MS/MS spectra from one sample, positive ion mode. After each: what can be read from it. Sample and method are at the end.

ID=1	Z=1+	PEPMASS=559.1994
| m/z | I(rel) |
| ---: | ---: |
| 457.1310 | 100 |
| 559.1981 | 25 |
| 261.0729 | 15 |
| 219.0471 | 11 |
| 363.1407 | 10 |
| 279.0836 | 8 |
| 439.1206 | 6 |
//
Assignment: Level 3: related to the [M+Na]+ ion of a known compound, CC(=O)OCC1(O)C(O)CC2C(COC3OC(CO)C(O)C(O)C3O)=COC(OC(=O)CC(C)C)C21, with +O (+15.9949 Da). So [M+Na]+ of C23H36O14. Likely change: an extra oxygen (hydroxylated or oxidized form). The scaffold is a hypothesis. Retention 287 s.
Peak formulas, by exact mass: 559.1981 = precursor; 457.1310 = C18H26NaO12+ (C5H10O2 lost); 363.1407 = C17H24NaO7+ (C6H12O7 lost); 279.0836 = C12H16NaO6+; 261.0729 = C12H14NaO5+; 219.0471 = C6H12NaO7+

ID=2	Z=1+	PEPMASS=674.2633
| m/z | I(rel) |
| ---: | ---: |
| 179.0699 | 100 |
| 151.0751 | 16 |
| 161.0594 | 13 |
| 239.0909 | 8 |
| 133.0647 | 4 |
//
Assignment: Ion C30H44NO16+, likely [M+NH4]+ of C30H40O16; structure open. Likely class: Prenol lipids. Retention 288 s.
Peak formulas, by exact mass: 239.0909 = C12H15O5+; 151.0751 = C9H11O2+; 133.0647 = C9H9O+

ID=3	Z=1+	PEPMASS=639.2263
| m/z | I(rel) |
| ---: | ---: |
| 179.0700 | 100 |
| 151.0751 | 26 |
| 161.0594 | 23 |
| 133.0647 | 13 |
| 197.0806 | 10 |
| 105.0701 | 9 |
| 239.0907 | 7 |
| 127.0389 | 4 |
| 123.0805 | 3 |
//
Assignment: Ion formula C30H39O15+; adduct and structure open. Retention 289 s.
Peak formulas, by exact mass: 239.0907 = C12H15O5+; 197.0806 = C10H13O4+; 151.0751 = C9H11O2+; 133.0647 = C9H9O+; 127.0389 = C6H7O3+; 105.0701 = C8H9+

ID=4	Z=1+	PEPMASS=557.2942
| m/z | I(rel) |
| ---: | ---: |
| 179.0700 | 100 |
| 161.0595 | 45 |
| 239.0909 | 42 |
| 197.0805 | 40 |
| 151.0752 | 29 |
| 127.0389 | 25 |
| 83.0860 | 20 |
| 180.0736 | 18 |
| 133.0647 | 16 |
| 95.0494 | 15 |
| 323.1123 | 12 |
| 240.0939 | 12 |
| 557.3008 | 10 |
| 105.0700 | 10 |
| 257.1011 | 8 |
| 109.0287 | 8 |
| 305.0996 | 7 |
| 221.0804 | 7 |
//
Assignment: Ion formula C28H45O11+; adduct and structure open. Retention 291 s.
Peak formulas, by exact mass: 557.3008 = precursor; 323.1123 = C16H19O7+; 239.0909 = C12H15O5+; 221.0804 = C12H13O4+; 197.0805 = C10H13O4+; 151.0752 = C9H11O2+; 133.0647 = C9H9O+; 127.0389 = C6H7O3+; 109.0287 = C6H5O2+; 105.0700 = C8H9+; 95.0494 = C6H7O+; 83.0860 = C6H11+

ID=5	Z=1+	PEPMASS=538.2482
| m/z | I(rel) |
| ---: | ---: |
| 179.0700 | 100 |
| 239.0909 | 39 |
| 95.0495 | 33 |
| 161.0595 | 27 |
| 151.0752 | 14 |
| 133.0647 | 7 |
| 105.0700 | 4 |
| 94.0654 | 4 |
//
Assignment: Ion C23H40NO13+, likely [M+NH4]+ of C23H36O13; structure open. Likely class: Prenol lipids. Retention 293 s.
Peak formulas, by exact mass: 239.0909 = C12H15O5+; 151.0752 = C9H11O2+; 133.0647 = C9H9O+; 95.0495 = C6H7O+

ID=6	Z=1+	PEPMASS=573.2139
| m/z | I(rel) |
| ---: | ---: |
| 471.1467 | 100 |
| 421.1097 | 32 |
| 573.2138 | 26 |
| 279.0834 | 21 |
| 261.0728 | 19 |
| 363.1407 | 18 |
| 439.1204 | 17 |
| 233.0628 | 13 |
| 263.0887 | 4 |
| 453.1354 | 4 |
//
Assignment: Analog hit: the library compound | CC(=O)OCC1(O)C(O)CC2C(COC3OC(CO)C(O)C(O)C3O)=COC(OC(=O)CC(C)C)C21 | [M+Na]+ | delta +30.0106 | +CH2O. So [M+Na]+ of C24H38O14. The formula is firmer than the structure. Retention 293 s.
Peak formulas, by exact mass: 573.2138 = precursor; 471.1467 = C19H28NaO12+ (C5H10O2 lost); 363.1407 = C17H24NaO7+; 279.0834 = C12H16NaO6+; 263.0887 = C12H16NaO5+; 261.0728 = C12H14NaO5+; 233.0628 = C7H14NaO7+

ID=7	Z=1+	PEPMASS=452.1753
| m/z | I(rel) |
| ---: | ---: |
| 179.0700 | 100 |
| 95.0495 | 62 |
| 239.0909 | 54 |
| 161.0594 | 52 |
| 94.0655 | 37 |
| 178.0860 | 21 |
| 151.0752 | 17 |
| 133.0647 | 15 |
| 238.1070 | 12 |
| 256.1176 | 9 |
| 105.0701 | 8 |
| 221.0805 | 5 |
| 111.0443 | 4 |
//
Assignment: Ion formula C18H30NO12+; adduct and structure open. Retention 294 s.
Peak formulas, by exact mass: 256.1176 = C12H18NO5+ (C6H12O7 lost); 239.0909 = C12H15O5+; 238.1070 = C12H16NO4+; 221.0805 = C12H13O4+; 178.0860 = C10H12NO2+; 151.0752 = C9H11O2+; 133.0647 = C9H9O+; 111.0443 = C6H7O2+; 105.0701 = C8H9+; 95.0495 = C6H7O+

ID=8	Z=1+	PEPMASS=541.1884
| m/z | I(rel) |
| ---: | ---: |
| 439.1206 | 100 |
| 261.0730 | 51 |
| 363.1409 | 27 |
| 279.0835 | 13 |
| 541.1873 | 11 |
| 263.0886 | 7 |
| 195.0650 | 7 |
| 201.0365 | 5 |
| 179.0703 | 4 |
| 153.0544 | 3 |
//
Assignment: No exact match. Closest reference: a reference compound, CC(=O)OCC1(O)C(O)CC2C(COC3OC(CO)C(O)C(O)C3O)=COC(OC(=O)CC(C)C)C21 ([M+Na]+ 543.2048), shifted by -2.0157 (-H2). So [M+Na]+ of C23H34O13. The scaffold is a hypothesis. Retention 295 s.
Peak formulas, by exact mass: 541.1873 = precursor; 439.1206 = C18H24NaO11+ (C5H10O2 lost); 363.1409 = C17H24NaO7+ (C6H10O6 lost); 279.0835 = C12H16NaO6+; 263.0886 = C12H16NaO5+; 261.0730 = C12H14NaO5+; 201.0365 = C6H10NaO6+

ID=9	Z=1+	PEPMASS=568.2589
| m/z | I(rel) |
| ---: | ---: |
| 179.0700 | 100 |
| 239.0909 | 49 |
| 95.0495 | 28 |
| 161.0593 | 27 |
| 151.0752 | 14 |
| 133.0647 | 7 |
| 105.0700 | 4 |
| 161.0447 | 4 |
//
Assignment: Ion C24H42NO14+, likely [M+NH4]+ of C24H38O14; structure open. Retention 299 s.
Peak formulas, by exact mass: 239.0909 = C12H15O5+; 151.0752 = C9H11O2+; 133.0647 = C9H9O+; 95.0495 = C6H7O+

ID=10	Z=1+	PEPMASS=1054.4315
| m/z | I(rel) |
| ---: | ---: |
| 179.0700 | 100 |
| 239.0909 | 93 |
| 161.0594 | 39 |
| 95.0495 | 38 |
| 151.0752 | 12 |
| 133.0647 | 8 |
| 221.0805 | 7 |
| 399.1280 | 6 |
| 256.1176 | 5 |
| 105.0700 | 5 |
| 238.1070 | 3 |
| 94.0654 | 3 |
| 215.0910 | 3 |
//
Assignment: Ion C46H72NO26+, likely [2M+NH4]+ of C23H34O13; structure open. Likely class: Prenol lipids. Another ion of the same compound would help confirm this. Retention 302 s.
Peak formulas, by exact mass: 399.1280 = C18H23O10+; 256.1176 = C12H18NO5+; 239.0909 = C12H15O5+; 221.0805 = C12H13O4+; 151.0752 = C9H11O2+; 133.0647 = C9H9O+; 105.0700 = C8H9+; 95.0495 = C6H7O+

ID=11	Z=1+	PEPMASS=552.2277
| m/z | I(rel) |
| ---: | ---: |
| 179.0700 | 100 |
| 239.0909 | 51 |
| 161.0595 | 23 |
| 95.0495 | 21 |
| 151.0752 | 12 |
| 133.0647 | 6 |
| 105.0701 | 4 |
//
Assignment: Ion C23H38NO14+, likely [M+NH4]+ of C23H34O14; structure open. Likely class: Prenol lipids. Retention 302 s.
Peak formulas, by exact mass: 239.0909 = C12H15O5+; 151.0752 = C9H11O2+; 133.0647 = C9H9O+; 95.0495 = C6H7O+

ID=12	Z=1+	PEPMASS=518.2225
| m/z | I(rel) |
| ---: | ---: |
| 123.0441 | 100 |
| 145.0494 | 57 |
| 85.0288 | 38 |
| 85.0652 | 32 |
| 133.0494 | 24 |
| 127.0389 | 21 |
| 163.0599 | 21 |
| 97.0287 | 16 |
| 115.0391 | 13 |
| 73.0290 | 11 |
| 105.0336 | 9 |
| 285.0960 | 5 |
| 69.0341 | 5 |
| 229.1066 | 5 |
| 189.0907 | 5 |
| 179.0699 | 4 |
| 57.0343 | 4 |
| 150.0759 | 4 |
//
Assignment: Ion C23H36NO12+, likely [M+NH4]+ of C23H32O12; structure open. Retention 302 s.
Peak formulas, by exact mass: 229.1066 = C11H17O5+; 189.0907 = C12H13O2+; 163.0599 = C6H11O5+; 145.0494 = C6H9O4+; 133.0494 = C5H9O4+; 127.0389 = C6H7O3+; 123.0441 = C7H7O2+; 115.0391 = C5H7O3+; 105.0336 = C7H5O+; 97.0287 = C5H5O2+; 85.0652 = C5H9O+; 85.0288 = C4H5O2+; 73.0290 = C3H5O2+; 69.0341 = C4H5O+

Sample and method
Organism: Viburnum dentatum
Mass spectrometer: Orbitrap Fusion
This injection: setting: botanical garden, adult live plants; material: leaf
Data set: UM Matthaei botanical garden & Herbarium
